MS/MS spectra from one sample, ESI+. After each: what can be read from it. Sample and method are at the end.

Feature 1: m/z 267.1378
70.9463	31
93.0702	39	C7H9+
107.0491	648	C7H7O+
108.9016	34
121.0648	722	C8H9O+
131.0854	43	C10H11+
135.0803	156	C9H11O+
145.0650	197	C10H9O+
147.0808	145	C10H11O+
159.0804	319	C11H11O+
160.0881	40
173.0959	245	C12H13O+ (loss of C6H6O)
193.1018	46	C15H13+ (loss of C3H6O2)
197.0968	38	C14H13O+ (loss of C4H6O)
211.0751	128	C14H11O2+ (loss of C4H8)
221.0957	161	C16H13O+ (loss of C2H6O)
221.1340	71
225.0908	368	C15H13O2+ (loss of C3H6)
225.1272	60	C16H17O+ (loss of C2H2O)
238.0987	115	C16H14O2+•
239.1079	186
239.1427	80	C17H19O+ (loss of CO)
249.0912	86
249.1263	140
252.0785	86
252.1147	81	C17H16O2+•
267.1381	999	C18H19O2+ (precursor)
ID: Ion formula C18H19O2+; adduct and structure open. (p = 1.00). It comes off at 5.0 min.

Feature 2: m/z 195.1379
57.0704	17
69.0704	29	C5H9+
79.0545	16
81.0702	35	C6H9+
93.0699	74	C7H9+
95.0856	74	C7H11+
107.0855	127	C8H11+ (loss of C4H8O2)
109.1012	25	C8H13+ (loss of C4H6O2)
111.0805	15
121.1012	105	C9H13+ (loss of C3H6O2)
133.1011	17
135.1168	106	C10H15+ (loss of C2H4O2)
136.0474	26
139.0754	40	C8H11O2+ (loss of C4H8)
149.1325	495	C11H17+ (loss of CH2O2)
159.1168	53	C12H15+ (loss of 2 H2O)
167.0854	21
177.1274	235	C12H17O+ (loss of H2O)
195.1378	999	C12H19O2+ (precursor)
ID: Ion formula C12H19O2+; adduct and structure open. (p = 1.00). It comes off at 5.0 min.

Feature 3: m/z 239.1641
57.0704	999	C4H9+
67.0546	45	C5H7+
95.0853	41	C7H11+
109.1012	414	C8H13+
135.0798	47	C9H11O+
137.0962	257	C9H13O+
145.0645	33
183.0801	40
189.1633	53
193.1005	54
197.0951	54
211.1118	93
221.0961	38
221.1533	59	C14H21O2+ (loss of H2O)
224.0835	95
224.1190	31
239.1641	142	C14H23O3+ (precursor)
ID: Ion formula C14H23O3+; adduct and structure open. (p = 1.00). It comes off at 5.0 min.

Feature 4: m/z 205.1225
113.9637	50
145.0647	32
159.1168	999	C12H15+ (loss of CH2O2)
187.1117	632	C13H15O+ (loss of H2O)
205.1222	137	C13H17O2+ (precursor)
ID: C13H17O2+; most likely C13H16O2 as [M+H]+. No structure assigned. (p = 0.78). It comes off at 5.1 min.
Possible structures for C13H16O2 [M+H]+ (probability): 4a-methyl-4,5,6,7,9,9a-hexahydrobenzo[f][1]benzofuran-2-one, CC12CCCC=C1CC1OC(=O)C=C1C2 0.10; 4-methyl-7-propan-2-yl-4a,8a-dihydrochromen-2-one, CC1=CC(=O)OC2C=C(C(C)C)C=CC12 0.09; not listed 0.81

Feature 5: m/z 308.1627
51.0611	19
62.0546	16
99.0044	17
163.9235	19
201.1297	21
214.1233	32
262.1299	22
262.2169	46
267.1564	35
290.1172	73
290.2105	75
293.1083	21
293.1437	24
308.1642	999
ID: Not annotated. It comes off at 5.1 min.

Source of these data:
Source given for the study: environmental samples
Acquired on: Q Exactive
Preparation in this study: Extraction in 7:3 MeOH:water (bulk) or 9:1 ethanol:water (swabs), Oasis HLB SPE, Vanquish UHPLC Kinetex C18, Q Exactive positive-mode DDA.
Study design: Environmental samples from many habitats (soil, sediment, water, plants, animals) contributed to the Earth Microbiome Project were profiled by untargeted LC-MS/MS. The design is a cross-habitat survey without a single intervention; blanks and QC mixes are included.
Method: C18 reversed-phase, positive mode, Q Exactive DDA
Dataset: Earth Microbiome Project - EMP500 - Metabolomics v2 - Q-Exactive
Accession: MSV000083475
